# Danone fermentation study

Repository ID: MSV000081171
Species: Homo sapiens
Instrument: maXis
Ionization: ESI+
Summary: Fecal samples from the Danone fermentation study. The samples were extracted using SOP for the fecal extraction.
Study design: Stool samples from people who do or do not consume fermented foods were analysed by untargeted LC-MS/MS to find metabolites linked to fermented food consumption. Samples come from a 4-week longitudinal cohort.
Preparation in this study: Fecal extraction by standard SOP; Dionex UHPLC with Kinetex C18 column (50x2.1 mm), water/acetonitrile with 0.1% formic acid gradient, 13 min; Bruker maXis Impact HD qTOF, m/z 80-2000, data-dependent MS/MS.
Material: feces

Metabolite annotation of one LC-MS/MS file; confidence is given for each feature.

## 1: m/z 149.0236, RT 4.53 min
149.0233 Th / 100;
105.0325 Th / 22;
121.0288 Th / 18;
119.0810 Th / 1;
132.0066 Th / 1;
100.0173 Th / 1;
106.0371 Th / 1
The ion is C8H5O3+. (p = 1.00).
Peak formulas, by exact mass: 149.0233: C8H5O3+ (precursor); 121.0288: C7H5O2+ (CO lost); 105.0325: C7H5O+ (CO2 lost)

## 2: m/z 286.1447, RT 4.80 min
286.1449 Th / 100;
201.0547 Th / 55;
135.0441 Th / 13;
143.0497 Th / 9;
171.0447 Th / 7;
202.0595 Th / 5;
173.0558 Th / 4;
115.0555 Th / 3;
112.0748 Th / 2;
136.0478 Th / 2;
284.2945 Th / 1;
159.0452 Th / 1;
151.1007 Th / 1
C17H19NO3, seen as [M+H]+. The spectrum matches Piperine, O=C(C=CC=Cc1ccc2c(c1)OCO2)N1CCCCC1 (MSI level 2).
Peak formulas, by exact mass: 286.1449: C17H20NO3+ (precursor); 201.0547: C12H9O3+ (C5H11N lost); 171.0447: C11H7O2+; 143.0497: C10H7O+; 135.0441: C8H7O2+; 112.0748: C6H10NO+

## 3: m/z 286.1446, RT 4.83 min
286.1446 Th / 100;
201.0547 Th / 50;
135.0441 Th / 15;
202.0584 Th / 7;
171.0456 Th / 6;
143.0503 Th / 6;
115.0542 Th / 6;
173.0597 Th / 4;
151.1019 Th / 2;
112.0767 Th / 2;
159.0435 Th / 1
Piperine, C17H19NO3, [M+H]+, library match (level 2). SMILES O=C(C=CC=Cc1ccc2c(c1)OCO2)N1CCCCC1.
Peak formulas, by exact mass: 286.1446: C17H20NO3+ (precursor); 201.0547: C12H9O3+ (C5H11N lost); 173.0597: C11H9O2+; 159.0435: C10H7O2+; 135.0441: C8H7O2+; 115.0542: C9H7+

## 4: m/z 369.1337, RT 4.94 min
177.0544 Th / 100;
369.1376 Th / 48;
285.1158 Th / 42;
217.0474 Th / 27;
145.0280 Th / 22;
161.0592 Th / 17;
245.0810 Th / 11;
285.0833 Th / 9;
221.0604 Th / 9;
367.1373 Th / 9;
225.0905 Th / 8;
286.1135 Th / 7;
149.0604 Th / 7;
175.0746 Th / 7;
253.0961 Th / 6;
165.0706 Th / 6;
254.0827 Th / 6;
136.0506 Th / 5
curcumin, COc1cc(C=CC(=O)CC(=O)C=Cc2ccc(O)c(OC)c2)ccc1O or a close isomer (C21H20O6, [M+H]+). (p = 0.95).
Chance of each structure for C21H20O6 [M+H]+: curcumin, COc1cc(C=CC(=O)CC(=O)C=Cc2ccc(O)c(OC)c2)ccc1O (0.45); COc1ccc(C=CC(=O)CC(=O)C=Cc2ccc(O)c(OC)c2)cc1O (0.11); COc1ccc(O)c(C=CC(=O)C=C(O)C=Cc2cc(OC)ccc2O)c1 (0.04); COc1cc(O)cc(C=CC(=O)CC(=O)C=Cc2ccc(O)c(OC)c2)c1 (0.03); other (0.37)
Peak formulas, by exact mass: 245.0810: C14H13O4+; 225.0905: C15H13O2+; 221.0604: C15H9O2+; 177.0544: C10H9O3+; 175.0746: C11H11O2+; 165.0706: C13H9+; 161.0592: C10H9O2+; 149.0604: C9H9O2+; 145.0280: C9H5O2+

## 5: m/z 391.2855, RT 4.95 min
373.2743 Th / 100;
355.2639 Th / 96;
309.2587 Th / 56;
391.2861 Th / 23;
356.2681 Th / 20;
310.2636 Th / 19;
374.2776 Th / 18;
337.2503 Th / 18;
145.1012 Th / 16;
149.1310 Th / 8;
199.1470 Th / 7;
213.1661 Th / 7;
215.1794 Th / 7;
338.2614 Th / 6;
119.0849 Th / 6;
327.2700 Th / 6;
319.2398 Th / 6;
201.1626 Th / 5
[M+H]+ of C24H38O4. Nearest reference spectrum 12-Ketolithocholic acid, CC(CCC(=O)O)C1CCC2C3CCC4CC(O)CCC4(C)C3CC(=O)C12C; the fit is partial, so an isomer is as likely.
Peak formulas, by exact mass: 391.2861: C24H39O4+ (precursor); 373.2743: C24H37O3+ (H2O lost); 355.2639: C24H35O2+ (2 H2O lost); 337.2503: C24H33O+ (3 H2O lost); 319.2398: C24H31+ (H8O4 lost); 309.2587: C23H33+ (CH6O4 lost); 215.1794: C16H23+; 201.1626: C15H21+; 199.1470: C15H19+; 145.1012: C11H13+

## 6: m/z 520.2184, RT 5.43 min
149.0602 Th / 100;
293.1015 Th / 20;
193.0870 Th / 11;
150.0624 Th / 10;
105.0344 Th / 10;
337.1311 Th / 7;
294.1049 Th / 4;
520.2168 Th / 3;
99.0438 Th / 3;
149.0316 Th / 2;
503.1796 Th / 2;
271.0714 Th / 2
Likely formula C26H30O10 ([M+NH4]+, ion C26H34NO10+). Class: Benzene and substituted derivatives. (p = 0.95).
Chance of each structure for C26H30O10 [M+NH4]+: O=C(CCC(=O)OCCOCCOC(=O)c1ccccc1)OCCOCCOC(=O)c1ccccc1 (in silico) (0.23); other (0.77)
Peak formulas, by exact mass: 520.2168: C26H34NO10+ (precursor); 293.1015: C15H17O6+; 149.0602: C9H9O2+

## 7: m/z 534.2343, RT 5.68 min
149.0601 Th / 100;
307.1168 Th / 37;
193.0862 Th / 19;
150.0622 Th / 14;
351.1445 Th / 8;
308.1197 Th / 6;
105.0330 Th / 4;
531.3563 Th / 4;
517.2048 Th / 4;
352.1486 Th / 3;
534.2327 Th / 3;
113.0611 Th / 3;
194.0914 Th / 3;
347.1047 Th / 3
Likely formula C27H32O10 ([M+NH4]+, ion C27H36NO10+). Class: Benzene and substituted derivatives. (p = 0.97).
Chance of each structure for C27H32O10 [M+NH4]+: O=C(CCCC(=O)OCCOCCOC(=O)c1ccccc1)OCCOCCOC(=O)c1ccccc1 (in silico) (0.20); other (0.80)
Peak formulas, by exact mass: 534.2327: C27H36NO10+ (precursor); 351.1445: C18H23O7+; 307.1168: C16H19O6+; 193.0862: C11H13O3+; 149.0601: C9H9O2+

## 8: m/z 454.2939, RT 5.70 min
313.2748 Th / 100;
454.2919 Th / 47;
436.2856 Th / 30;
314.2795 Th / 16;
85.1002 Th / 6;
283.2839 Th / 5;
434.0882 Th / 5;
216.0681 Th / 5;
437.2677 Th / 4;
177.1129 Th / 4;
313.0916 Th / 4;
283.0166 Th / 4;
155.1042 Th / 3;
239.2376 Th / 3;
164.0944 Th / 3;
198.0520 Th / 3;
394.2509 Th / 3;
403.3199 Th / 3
Lipid: LPE 16:0 (C21H44NO7P, [M+H]+).
Peak formulas, by exact mass: 454.2919: C21H45NO7P+ (precursor); 437.2677: C21H42O7P+ (NH3 lost); 313.2748: C19H37O3+; 85.1002: C6H13+

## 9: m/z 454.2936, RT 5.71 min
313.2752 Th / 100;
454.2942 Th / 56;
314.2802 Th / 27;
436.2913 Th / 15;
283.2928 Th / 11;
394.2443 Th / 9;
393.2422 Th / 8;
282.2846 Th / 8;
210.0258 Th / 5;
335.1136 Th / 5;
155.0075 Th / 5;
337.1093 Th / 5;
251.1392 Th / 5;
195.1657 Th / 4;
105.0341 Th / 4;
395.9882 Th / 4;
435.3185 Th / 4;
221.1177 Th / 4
LPE 16:0, C21H44NO7P, [M+H]+; lysophosphatidylethanolamine by its class-specific fragments.
Peak formulas, by exact mass: 454.2942: C21H45NO7P+ (precursor); 251.1392: C11H24O4P+; 221.1177: C13H17O3+; 105.0341: C7H5O+

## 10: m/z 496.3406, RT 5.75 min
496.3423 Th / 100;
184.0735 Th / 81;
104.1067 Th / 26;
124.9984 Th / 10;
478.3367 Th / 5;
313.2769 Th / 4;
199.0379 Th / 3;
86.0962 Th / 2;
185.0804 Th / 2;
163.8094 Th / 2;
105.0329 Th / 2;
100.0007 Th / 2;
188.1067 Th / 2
lysophosphatidylcholine; LPC 16:0; C24H50NO7P; [M+H]+.
Peak formulas, by exact mass: 496.3423: C24H51NO7P+ (precursor); 184.0735: C5H15NO4P+; 104.1067: C5H14NO+

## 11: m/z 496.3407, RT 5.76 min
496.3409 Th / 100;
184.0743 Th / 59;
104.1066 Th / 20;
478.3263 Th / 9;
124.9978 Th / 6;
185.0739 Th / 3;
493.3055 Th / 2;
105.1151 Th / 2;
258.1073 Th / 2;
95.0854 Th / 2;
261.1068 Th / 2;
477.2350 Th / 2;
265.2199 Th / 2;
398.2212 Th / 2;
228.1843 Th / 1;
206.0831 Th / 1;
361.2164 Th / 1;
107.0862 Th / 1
Fragments are those of a lysophosphatidylcholine. Mass fits LPC 16:0, C24H50NO7P, as [M+H]+. Branching and the place of the chain on the backbone are not determined.
Peak formulas, by exact mass: 496.3409: C24H51NO7P+ (precursor); 478.3263: C24H49NO6P+ (H2O lost); 104.1066: C5H14NO+

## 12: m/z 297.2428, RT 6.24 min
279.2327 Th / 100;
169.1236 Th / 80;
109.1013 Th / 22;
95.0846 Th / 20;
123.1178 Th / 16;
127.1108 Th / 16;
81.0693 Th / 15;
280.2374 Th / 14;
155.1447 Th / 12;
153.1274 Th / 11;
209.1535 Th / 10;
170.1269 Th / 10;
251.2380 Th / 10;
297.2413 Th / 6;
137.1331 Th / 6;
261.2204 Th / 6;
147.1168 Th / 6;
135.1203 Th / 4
The ion is C18H33O3+. (p = 1.00).
Peak formulas, by exact mass: 297.2413: C18H33O3+ (precursor); 279.2327: C18H31O2+ (H2O lost); 261.2204: C18H29O+ (2 H2O lost); 251.2380: C17H31O+ (CH2O2 lost); 209.1535: C13H21O2+ (C5H12O lost); 153.1274: C10H17O+; 147.1168: C11H15+; 137.1331: C10H17+; 127.1108: C8H15O+; 109.1013: C8H13+; 95.0846: C7H11+; 81.0693: C6H9+

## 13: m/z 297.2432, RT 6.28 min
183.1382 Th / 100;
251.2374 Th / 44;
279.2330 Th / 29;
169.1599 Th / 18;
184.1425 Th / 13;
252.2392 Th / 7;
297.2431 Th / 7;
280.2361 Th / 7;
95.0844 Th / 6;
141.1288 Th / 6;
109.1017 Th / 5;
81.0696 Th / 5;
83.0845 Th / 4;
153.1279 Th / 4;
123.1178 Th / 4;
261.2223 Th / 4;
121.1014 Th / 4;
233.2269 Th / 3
The ion is C18H33O3+. (p = 0.99).
Peak formulas, by exact mass: 297.2431: C18H33O3+ (precursor); 279.2330: C18H31O2+ (H2O lost); 251.2374: C17H31O+ (CH2O2 lost); 183.1382: C11H19O2+; 153.1279: C10H17O+; 109.1017: C8H13+; 83.0845: C6H11+; 81.0696: C6H9+

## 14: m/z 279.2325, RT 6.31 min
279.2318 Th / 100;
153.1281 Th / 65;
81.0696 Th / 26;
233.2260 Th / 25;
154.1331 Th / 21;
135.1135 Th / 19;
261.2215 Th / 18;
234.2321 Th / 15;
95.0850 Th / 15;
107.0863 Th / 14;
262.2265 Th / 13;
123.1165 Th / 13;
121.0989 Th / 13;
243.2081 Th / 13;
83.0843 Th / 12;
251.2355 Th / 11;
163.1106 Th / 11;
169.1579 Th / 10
The ion is C18H31O2+. (p = 1.00).
Peak formulas, by exact mass: 279.2318: C18H31O2+ (precursor); 261.2215: C18H29O+ (H2O lost); 251.2355: C17H31O+ (CO lost); 233.2260: C17H29+ (CH2O2 lost); 169.1579: C11H21O+; 163.1106: C11H15O+; 153.1281: C10H17O+; 123.1165: C9H15+; 107.0863: C8H11+; 95.0850: C7H11+; 81.0696: C6H9+

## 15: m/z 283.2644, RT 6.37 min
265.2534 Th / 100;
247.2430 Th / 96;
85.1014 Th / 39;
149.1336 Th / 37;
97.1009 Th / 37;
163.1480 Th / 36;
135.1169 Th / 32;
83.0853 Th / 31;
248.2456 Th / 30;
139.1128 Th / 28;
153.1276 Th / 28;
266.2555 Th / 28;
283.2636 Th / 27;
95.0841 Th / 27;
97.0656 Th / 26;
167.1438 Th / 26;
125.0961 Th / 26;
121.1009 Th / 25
The ion is C18H35O2+. (p = 1.00).
Peak formulas, by exact mass: 283.2636: C18H35O2+ (precursor); 265.2534: C18H33O+ (H2O lost); 247.2430: C18H31+ (2 H2O lost); 167.1438: C11H19O+; 153.1276: C10H17O+; 135.1169: C10H15+; 125.0961: C8H13O+; 121.1009: C9H13+; 97.1009: C7H13+; 97.0656: C6H9O+; 85.1014: C6H13+; 83.0853: C6H11+

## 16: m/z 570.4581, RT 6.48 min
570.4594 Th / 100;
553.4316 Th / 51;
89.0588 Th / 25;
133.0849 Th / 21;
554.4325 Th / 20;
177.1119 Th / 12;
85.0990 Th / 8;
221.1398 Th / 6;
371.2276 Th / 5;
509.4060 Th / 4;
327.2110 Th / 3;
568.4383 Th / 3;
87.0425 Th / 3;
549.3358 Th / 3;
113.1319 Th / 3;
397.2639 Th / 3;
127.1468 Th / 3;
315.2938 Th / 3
Likely formula C29H60O9 ([M+NH4]+, ion C29H64NO9+). (p = 0.94).
Chance of each structure for C29H60O9 [M+NH4]+: CCCCCCCCCCCCCOCCOCCOCCOCCOCCOCCOCCOCCO (0.33); CC(C)CCCCCCCCCCOCCOCCOCCOCCOCCOCCOCCOCCO (0.07); other (0.60)
Peak formulas, by exact mass: 570.4594: C29H64NO9+ (precursor); 553.4316: C29H61O9+ (NH3 lost); 509.4060: C27H57O8+ (C2H7NO lost); 371.2276: C16H35O9+; 221.1398: C13H19NO2+•; 177.1119: C8H17O4+; 133.0849: C6H13O3+; 113.1319: C8H17+; 89.0588: C4H9O2+

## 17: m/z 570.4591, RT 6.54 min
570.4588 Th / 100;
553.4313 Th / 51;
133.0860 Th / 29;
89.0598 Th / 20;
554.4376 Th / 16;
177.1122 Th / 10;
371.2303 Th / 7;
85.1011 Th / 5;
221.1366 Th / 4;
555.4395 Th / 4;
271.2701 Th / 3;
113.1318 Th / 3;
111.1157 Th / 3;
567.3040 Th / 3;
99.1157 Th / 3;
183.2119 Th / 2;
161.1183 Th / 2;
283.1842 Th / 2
Likely formula C29H60O9 ([M+NH4]+, ion C29H64NO9+). Class: Organooxygen compounds. (p = 0.95).
Chance of each structure for C29H60O9 [M+NH4]+: CCCCCCCCCCCCCOCCOCCOCCOCCOCCOCCOCCOCCO (0.33); CC(C)CCCCCCCCCCOCCOCCOCCOCCOCCOCCOCCOCCO (0.07); other (0.60)
Peak formulas, by exact mass: 570.4588: C29H64NO9+ (precursor); 553.4313: C29H61O9+ (NH3 lost); 177.1122: C8H17O4+; 133.0860: C6H13O3+; 113.1318: C8H17+; 111.1157: C8H15+; 99.1157: C7H15+; 89.0598: C4H9O2+; 85.1011: C6H13+

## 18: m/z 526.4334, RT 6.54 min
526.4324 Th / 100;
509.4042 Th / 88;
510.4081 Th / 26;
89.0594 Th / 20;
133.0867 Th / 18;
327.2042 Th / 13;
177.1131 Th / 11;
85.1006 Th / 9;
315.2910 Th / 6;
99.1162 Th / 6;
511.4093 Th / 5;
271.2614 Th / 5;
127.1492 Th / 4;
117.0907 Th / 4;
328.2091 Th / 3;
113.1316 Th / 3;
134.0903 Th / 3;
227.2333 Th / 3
Likely formula C27H56O8 ([M+NH4]+, ion C27H60NO8+). Class: Organooxygen compounds. (p = 0.91).
Chance of each structure for C27H56O8 [M+NH4]+: CCCCCCCCCCCCCOCCOCCOCCOCCOCCOCCOCCO (0.23); CC(C)CCCCCCCCCCOCCOCCOCCOCCOCCOCCOCCO (0.16); other (0.61)
Peak formulas, by exact mass: 526.4324: C27H60NO8+ (precursor); 509.4042: C27H57O8+ (NH3 lost); 271.2614: C17H35O2+; 117.0907: C6H13O2+; 99.1162: C7H15+; 85.1006: C6H13+

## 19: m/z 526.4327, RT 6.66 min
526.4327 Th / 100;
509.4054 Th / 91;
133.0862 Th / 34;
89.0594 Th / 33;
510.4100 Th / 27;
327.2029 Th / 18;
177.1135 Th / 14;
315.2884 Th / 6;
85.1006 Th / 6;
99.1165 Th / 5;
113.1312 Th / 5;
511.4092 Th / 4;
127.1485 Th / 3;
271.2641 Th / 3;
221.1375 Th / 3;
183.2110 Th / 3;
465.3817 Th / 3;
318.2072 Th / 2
Likely formula C27H56O8 ([M+NH4]+, ion C27H60NO8+). (p = 0.92).
Chance of each structure for C27H56O8 [M+NH4]+: CCCCCCCCCCCCCOCCOCCOCCOCCOCCOCCOCCO (0.23); CC(C)CCCCCCCCCCOCCOCCOCCOCCOCCOCCOCCO (0.16); other (0.61)
Peak formulas, by exact mass: 526.4327: C27H60NO8+ (precursor); 509.4054: C27H57O8+ (NH3 lost); 99.1165: C7H15+; 85.1006: C6H13+

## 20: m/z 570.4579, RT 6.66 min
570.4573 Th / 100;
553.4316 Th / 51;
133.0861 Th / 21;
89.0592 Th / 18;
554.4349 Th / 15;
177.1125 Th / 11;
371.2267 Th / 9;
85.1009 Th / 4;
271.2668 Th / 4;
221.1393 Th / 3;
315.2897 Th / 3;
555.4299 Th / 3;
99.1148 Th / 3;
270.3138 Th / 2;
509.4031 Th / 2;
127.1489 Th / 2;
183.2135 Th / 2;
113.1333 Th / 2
Likely formula C29H60O9 ([M+NH4]+, ion C29H64NO9+). Class: Organooxygen compounds. (p = 0.96).
Chance of each structure for C29H60O9 [M+NH4]+: CCCCCCCCCCCCCOCCOCCOCCOCCOCCOCCOCCOCCO (0.33); CC(C)CCCCCCCCCCOCCOCCOCCOCCOCCOCCOCCOCCO (0.07); other (0.60)
Peak formulas, by exact mass: 570.4573: C29H64NO9+ (precursor); 553.4316: C29H61O9+ (NH3 lost); 509.4031: C27H57O8+ (C2H7NO lost); 371.2267: C16H35O9+; 270.3138: C18H40N+; 221.1393: C10H21O5+; 177.1125: C8H17O4+; 133.0861: C6H13O3+; 127.1489: C9H19+; 89.0592: C4H9O2+; 85.1009: C6H13+

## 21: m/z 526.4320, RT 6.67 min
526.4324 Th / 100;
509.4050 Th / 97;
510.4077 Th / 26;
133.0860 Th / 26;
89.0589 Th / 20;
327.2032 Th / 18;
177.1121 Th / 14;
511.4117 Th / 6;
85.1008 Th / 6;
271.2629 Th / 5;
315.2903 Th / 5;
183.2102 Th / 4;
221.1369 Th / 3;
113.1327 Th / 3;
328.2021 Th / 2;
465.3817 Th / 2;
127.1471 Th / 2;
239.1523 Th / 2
Likely formula C27H56O8 ([M+NH4]+, ion C27H60NO8+). (p = 0.92).
Chance of each structure for C27H56O8 [M+NH4]+: CCCCCCCCCCCCCOCCOCCOCCOCCOCCOCCOCCO (0.23); CC(C)CCCCCCCCCCOCCOCCOCCOCCOCCOCCOCCO (0.16); other (0.61)
Peak formulas, by exact mass: 526.4324: C27H60NO8+ (precursor); 509.4050: C27H57O8+ (NH3 lost); 271.2629: C17H35O2+; 183.2102: C13H27+; 85.1008: C6H13+

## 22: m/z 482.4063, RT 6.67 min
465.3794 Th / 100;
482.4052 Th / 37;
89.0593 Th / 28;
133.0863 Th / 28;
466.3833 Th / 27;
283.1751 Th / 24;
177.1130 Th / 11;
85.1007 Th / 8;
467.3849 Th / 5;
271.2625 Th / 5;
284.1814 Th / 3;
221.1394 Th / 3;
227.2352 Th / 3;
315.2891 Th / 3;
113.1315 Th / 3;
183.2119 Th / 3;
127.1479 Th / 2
Likely formula C25H52O7 ([M+NH4]+, ion C25H56NO7+). (p = 0.90).
Chance of each structure for C25H52O7 [M+NH4]+: CCCCCCCCCCCCCOCCOCCOCCOCCOCCOCCO (0.33); CC(C)CCCCCCCCCCOCCOCCOCCOCCOCCOCCO (0.15); other (0.52)
Peak formulas, by exact mass: 482.4052: C25H56NO7+ (precursor); 465.3794: C25H53O7+ (NH3 lost); 283.1751: C12H27O7+; 85.1007: C6H13+

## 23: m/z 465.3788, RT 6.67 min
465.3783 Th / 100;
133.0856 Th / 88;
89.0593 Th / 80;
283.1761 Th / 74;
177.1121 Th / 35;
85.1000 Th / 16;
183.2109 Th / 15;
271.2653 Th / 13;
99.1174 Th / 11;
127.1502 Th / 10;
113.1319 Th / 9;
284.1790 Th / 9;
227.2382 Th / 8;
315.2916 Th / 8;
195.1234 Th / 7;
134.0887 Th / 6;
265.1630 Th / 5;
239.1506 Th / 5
Likely formula C25H52O7 ([M+H]+, ion C25H53O7+). (p = 0.99).
Chance of each structure for C25H52O7 [M+H]+: CCCCCCCCCCCCCOCCOCCOCCOCCOCCOCCO (0.34); CC(C)CCCCCCCCCCOCCOCCOCCOCCOCCOCCO (0.13); other (0.53)
Peak formulas, by exact mass: 465.3783: C25H53O7+ (precursor); 283.1761: C12H27O7+; 265.1630: C12H25O6+; 195.1234: C8H19O5+; 183.2109: C13H27+; 113.1319: C8H17+; 99.1174: C7H15+

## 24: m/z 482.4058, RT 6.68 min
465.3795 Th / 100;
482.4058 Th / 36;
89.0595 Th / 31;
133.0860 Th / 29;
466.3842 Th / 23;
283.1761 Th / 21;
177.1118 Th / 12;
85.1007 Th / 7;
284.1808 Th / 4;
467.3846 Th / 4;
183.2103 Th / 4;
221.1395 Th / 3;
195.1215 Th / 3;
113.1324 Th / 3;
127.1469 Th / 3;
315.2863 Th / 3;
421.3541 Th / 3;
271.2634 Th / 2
Likely formula C25H52O7 ([M+NH4]+, ion C25H56NO7+). (p = 0.90).
Chance of each structure for C25H52O7 [M+NH4]+: CCCCCCCCCCCCCOCCOCCOCCOCCOCCOCCO (0.33); CC(C)CCCCCCCCCCOCCOCCOCCOCCOCCOCCO (0.15); other (0.52)
Peak formulas, by exact mass: 482.4058: C25H56NO7+ (precursor); 465.3795: C25H53O7+ (NH3 lost); 283.1761: C12H27O7+; 85.1007: C6H13+

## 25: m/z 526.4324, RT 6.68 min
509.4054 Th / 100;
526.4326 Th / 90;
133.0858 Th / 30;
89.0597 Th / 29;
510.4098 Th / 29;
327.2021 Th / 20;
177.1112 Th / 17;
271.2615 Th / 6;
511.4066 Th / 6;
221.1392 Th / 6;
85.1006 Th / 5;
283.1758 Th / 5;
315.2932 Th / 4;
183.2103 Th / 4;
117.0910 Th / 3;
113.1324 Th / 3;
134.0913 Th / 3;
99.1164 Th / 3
Likely formula C27H56O8 ([M+NH4]+, ion C27H60NO8+). (p = 0.92).
Chance of each structure for C27H56O8 [M+NH4]+: CCCCCCCCCCCCCOCCOCCOCCOCCOCCOCCOCCO (0.23); CC(C)CCCCCCCCCCOCCOCCOCCOCCOCCOCCOCCO (0.16); other (0.61)
Peak formulas, by exact mass: 526.4326: C27H60NO8+ (precursor); 509.4054: C27H57O8+ (NH3 lost); 327.2021: C14H31O8+; 283.1758: C12H27O7+; 271.2615: C17H35O2+; 85.1006: C6H13+

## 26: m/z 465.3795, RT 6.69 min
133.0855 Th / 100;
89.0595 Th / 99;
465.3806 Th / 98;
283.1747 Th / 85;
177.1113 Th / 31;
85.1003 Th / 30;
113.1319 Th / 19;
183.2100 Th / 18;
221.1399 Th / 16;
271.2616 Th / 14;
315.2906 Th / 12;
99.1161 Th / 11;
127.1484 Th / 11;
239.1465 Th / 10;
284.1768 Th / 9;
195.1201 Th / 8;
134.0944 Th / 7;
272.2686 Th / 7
Likely formula C25H52O7 ([M+H]+, ion C25H53O7+). (p = 0.98).
Chance of each structure for C25H52O7 [M+H]+: CCCCCCCCCCCCCOCCOCCOCCOCCOCCOCCO (0.34); CC(C)CCCCCCCCCCOCCOCCOCCOCCOCCOCCO (0.13); other (0.53)
Peak formulas, by exact mass: 465.3806: C25H53O7+ (precursor); 315.2906: C19H39O3+; 283.1747: C12H27O7+; 271.2616: C17H35O2+; 183.2100: C13H27+; 127.1484: C9H19+; 113.1319: C8H17+; 99.1161: C7H15+; 85.1003: C6H13+

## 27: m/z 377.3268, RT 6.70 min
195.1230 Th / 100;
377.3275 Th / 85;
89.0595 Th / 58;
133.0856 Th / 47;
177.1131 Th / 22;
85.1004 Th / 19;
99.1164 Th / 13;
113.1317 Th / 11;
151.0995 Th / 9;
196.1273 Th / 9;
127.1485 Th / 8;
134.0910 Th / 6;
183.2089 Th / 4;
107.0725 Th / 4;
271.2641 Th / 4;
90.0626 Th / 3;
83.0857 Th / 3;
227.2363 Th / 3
Likely formula C21H44O5 ([M+H]+, ion C21H45O5+). (p = 0.99).
Chance of each structure for C21H44O5 [M+H]+: 2-[2-[2-(2-tridecoxyethoxy)ethoxy]ethoxy]ethanol, CCCCCCCCCCCCCOCCOCCOCCOCCO (0.43); 2-[2-[2-[2-(11-methyldodecoxy)ethoxy]ethoxy]ethoxy]ethanol, CC(C)CCCCCCCCCCOCCOCCOCCOCCO (0.05); other (0.52)
Peak formulas, by exact mass: 377.3275: C21H45O5+ (precursor); 271.2641: C17H35O2+; 195.1230: C8H19O5+; 127.1485: C9H19+; 113.1317: C8H17+; 99.1164: C7H15+; 85.1004: C6H13+

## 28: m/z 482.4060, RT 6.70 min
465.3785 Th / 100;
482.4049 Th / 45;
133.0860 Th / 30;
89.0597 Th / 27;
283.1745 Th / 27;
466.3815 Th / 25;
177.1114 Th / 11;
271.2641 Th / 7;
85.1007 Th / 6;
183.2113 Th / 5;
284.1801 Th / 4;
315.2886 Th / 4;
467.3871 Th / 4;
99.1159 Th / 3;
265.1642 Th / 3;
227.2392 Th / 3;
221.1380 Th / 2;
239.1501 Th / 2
Likely formula C25H52O7 ([M+NH4]+, ion C25H56NO7+). (p = 0.90).
Chance of each structure for C25H52O7 [M+NH4]+: CCCCCCCCCCCCCOCCOCCOCCOCCOCCOCCO (0.33); CC(C)CCCCCCCCCCOCCOCCOCCOCCOCCOCCO (0.15); other (0.52)
Peak formulas, by exact mass: 482.4049: C25H56NO7+ (precursor); 465.3785: C25H53O7+ (NH3 lost); 283.1745: C12H27O7+; 183.2113: C13H27+; 85.1007: C6H13+

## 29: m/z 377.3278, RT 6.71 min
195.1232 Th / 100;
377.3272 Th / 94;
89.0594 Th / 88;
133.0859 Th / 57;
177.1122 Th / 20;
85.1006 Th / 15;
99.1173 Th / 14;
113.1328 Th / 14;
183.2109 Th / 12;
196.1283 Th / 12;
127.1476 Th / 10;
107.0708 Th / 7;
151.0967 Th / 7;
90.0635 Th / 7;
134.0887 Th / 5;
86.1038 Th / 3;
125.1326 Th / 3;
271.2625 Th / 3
Likely formula C21H44O5 ([M+H]+, ion C21H45O5+). (p = 0.99).
Chance of each structure for C21H44O5 [M+H]+: 2-[2-[2-(2-tridecoxyethoxy)ethoxy]ethoxy]ethanol, CCCCCCCCCCCCCOCCOCCOCCOCCO (0.43); 2-[2-[2-[2-(11-methyldodecoxy)ethoxy]ethoxy]ethoxy]ethanol, CC(C)CCCCCCCCCCOCCOCCOCCOCCO (0.05); other (0.52)
Peak formulas, by exact mass: 377.3272: C21H45O5+ (precursor); 195.1232: C8H19O5+; 183.2109: C13H27+; 151.0967: C6H15O4+; 127.1476: C9H19+; 113.1328: C8H17+; 107.0708: C4H11O3+; 99.1173: C7H15+; 85.1006: C6H13+
